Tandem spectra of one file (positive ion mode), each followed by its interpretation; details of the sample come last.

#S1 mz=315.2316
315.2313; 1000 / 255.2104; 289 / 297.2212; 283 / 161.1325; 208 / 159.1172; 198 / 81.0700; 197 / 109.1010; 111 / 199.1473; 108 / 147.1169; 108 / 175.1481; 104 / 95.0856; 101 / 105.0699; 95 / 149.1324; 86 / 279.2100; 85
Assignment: Composition C21H31O2+; not identified further. Likely class: Steroids and steroid derivatives. RT = 256 s

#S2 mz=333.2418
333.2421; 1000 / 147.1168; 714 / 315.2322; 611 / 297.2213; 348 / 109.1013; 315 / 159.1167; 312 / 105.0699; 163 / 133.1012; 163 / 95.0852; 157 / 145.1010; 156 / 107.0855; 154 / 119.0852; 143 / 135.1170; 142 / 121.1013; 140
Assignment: Likely formula C21H32O3 ([M+H]+, ion C21H33O3+). Likely class: Steroids and steroid derivatives. RT = 272 s.
Structure candidates for C21H32O3 [M+H]+, most likely first: Alfaxalone, CC(=O)C1CCC2C3CCC4CC(O)CCC4(C)C3C(=O)CC12C, p=0.30; CC(=O)C1=CCC2C3CCC4CC(O)C(O)CC4(C)C3CCC12C, p=0.13; 21-Hydroxypregnenolone, CC12CCC(O)CC1=CCC1C2CCC2(C)C(C(=O)CO)CCC12, p=0.12; CC(=O)C1CCC2C3CC(O)=C4CC(O)CCC4(C)C3CCC12C, p=0.08; something else, p=0.37

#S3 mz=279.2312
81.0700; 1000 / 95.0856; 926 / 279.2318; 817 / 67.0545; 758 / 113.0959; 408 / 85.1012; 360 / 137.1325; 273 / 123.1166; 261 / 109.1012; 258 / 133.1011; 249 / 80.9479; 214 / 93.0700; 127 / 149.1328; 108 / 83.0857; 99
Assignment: Composition C18H31O2+; not identified further. RT = 273 s

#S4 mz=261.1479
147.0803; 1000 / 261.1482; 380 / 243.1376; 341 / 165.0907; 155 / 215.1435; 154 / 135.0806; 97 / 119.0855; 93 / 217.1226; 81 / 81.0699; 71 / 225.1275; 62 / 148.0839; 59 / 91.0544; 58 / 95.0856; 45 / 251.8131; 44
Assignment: Composition C16H21O3+; not identified further. RT = 274 s

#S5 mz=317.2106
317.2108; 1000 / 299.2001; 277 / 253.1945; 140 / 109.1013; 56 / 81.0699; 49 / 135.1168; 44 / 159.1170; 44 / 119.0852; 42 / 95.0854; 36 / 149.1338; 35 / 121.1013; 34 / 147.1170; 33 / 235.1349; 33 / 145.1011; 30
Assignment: Composition C20H29O3+; not identified further. RT = 275 s

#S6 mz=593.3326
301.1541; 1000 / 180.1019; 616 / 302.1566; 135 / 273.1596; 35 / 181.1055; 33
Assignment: Composition C33H45N4O6+; not identified further. Likely class: Tetrapyrroles and derivatives. RT = 283 s

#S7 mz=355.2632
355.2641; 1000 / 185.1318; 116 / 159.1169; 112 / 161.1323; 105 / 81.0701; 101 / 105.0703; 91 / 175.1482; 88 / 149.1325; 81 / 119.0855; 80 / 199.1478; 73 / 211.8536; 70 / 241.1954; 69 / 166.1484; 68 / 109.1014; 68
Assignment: Composition C24H35O2+; not identified further. RT = 288 s

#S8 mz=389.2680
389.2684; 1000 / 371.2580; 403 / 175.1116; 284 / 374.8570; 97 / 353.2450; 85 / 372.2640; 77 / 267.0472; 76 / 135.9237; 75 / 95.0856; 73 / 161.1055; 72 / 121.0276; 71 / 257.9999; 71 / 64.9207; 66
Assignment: Composition C24H37O4+; not identified further. RT = 305 s.
Structure candidates for C24H36O4 [M+H]+, most likely first: CC(CCC(=O)O)C1CCC2C3CCC4CC(=O)C(=O)CC4(C)C3CCC12C, p=0.06; CC(CCC(=O)O)C1CC(=O)C2C3CCC4CC(=O)CCC4(C)C3CCC12C, p=0.04; CCC1CC(=O)C2(C)C3=C(C(=O)CC12C)C1(C)CCC(O)C(C)(C)C1CC3O, p=0.04; CC(CCC(=O)O)CC12CCCC1C1C(=O)CC3CC(=O)CCC3(C)C1CC2, p=0.04; something else, p=0.82

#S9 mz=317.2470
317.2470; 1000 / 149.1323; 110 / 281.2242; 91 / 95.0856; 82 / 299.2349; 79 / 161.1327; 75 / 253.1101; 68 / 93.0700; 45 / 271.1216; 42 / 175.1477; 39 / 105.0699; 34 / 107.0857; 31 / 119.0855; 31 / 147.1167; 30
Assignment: Composition C21H33O2+; not identified further. RT = 305 s.
Structure candidates for C21H32O2 [M+H]+, most likely first: CC(=O)C1=CCC2C3CCC4CC(O)CCC4(C)C3CCC12C, p=0.23; CC(=O)C1CC(=O)C2C3CCC4CCCCC4(C)C3CCC12C, p=0.03; something else, p=0.74

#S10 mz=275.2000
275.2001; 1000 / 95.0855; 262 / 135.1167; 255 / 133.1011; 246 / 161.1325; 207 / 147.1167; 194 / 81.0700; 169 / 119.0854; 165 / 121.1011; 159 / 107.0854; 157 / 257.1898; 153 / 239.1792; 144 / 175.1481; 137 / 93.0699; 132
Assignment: Composition C18H27O2+; not identified further. RT = 307 s

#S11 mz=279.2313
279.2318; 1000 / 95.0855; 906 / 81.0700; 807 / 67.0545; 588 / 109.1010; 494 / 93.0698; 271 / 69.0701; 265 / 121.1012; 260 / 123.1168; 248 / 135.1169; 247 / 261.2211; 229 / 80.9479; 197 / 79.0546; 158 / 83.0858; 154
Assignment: Composition C18H31O2+; not identified further. Likely class: Fatty Acyls. RT = 319 s

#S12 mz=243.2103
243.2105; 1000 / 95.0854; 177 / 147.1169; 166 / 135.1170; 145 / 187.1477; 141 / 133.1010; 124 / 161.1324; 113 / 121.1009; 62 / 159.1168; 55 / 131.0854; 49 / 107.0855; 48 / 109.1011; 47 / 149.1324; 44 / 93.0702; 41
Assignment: Composition C18H27+; not identified further. RT = 320 s

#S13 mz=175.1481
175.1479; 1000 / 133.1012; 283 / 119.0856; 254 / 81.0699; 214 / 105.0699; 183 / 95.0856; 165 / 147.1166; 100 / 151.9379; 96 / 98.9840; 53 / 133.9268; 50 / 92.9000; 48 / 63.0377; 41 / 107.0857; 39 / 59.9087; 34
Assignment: Composition C13H19+; not identified further. RT = 321 s.
Structure candidates for C13H20O [M+H-H2O]+, most likely first: 2,5,5-trimethyl-1,3,6,7-tetrahydronaphthalen-2-ol, CC1(O)CC=C2C(=CCCC2(C)C)C1, p=0.12; CC1=CC2=CC(O)CC(C)(C)C2CC1 (in silico), p=0.03; something else, p=0.85

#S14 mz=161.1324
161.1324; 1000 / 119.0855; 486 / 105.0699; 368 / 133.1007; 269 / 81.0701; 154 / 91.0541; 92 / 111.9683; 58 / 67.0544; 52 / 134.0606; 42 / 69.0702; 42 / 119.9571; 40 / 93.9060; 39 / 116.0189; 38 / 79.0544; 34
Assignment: Composition C12H17+; not identified further. RT = 322 s

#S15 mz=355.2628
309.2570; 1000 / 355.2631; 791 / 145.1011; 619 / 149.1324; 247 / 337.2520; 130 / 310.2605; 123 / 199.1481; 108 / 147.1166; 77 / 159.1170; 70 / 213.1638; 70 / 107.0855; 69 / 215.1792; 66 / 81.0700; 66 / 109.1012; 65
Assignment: Composition C24H35O2+; not identified further. Likely class: Steroids and steroid derivatives. RT = 326 s

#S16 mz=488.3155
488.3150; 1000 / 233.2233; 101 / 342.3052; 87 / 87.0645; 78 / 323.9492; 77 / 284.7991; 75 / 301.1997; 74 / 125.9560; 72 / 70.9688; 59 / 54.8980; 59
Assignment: Unknown. RT = 335 s

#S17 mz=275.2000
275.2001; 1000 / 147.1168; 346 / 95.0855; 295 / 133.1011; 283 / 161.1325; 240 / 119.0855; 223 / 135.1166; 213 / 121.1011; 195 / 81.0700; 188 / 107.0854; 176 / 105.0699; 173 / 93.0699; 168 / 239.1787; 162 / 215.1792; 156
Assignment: Composition C18H27O2+; not identified further. Likely class: Fatty Acyls. RT = 345 s

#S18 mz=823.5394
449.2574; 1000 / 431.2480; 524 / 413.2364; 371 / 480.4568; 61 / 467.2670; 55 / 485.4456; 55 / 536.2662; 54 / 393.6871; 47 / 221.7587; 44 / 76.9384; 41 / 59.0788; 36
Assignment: No annotation. RT = 346 s

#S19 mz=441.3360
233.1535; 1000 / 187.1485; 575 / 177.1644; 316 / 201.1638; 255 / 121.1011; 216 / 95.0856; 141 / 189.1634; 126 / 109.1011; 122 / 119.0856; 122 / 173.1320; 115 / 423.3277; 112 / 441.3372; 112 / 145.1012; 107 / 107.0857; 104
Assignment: Composition C29H45O3+; not identified further. RT = 348 s

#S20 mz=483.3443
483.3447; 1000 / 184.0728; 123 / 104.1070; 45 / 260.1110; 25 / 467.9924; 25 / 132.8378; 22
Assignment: Not annotated. RT = 351 s

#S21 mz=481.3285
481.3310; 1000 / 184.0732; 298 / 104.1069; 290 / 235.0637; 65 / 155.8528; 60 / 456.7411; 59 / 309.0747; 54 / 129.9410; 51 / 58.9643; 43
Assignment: Unknown. RT = 355 s

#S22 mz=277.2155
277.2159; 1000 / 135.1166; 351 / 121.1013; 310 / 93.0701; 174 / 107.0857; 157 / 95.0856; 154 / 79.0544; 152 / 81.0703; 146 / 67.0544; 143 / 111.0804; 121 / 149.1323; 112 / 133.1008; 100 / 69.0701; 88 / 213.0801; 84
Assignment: Composition C18H29O2+; not identified further. Likely class: Fatty Acyls. RT = 386 s

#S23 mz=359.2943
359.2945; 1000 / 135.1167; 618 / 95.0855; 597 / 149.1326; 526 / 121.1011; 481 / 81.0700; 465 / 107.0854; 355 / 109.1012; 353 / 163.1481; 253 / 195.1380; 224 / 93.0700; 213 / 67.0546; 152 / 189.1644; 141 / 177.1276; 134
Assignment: Neutral formula C24H40O3 ([M+H-H2O]+); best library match Lithocholic acid, SMILES CC(CCC(=O)O)C1CCC2C3CCC4CC(O)CCC4(C)C3CCC12C. No standard was run, so an isomer is possible. RT = 406 s

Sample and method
Species: Rattus
Mass spectrometer: Q Exactive
Preparation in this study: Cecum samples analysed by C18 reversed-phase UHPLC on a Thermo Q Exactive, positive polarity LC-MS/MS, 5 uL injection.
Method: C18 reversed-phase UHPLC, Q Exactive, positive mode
Material: cecum
Project: SEED - Rat Cecum
Repository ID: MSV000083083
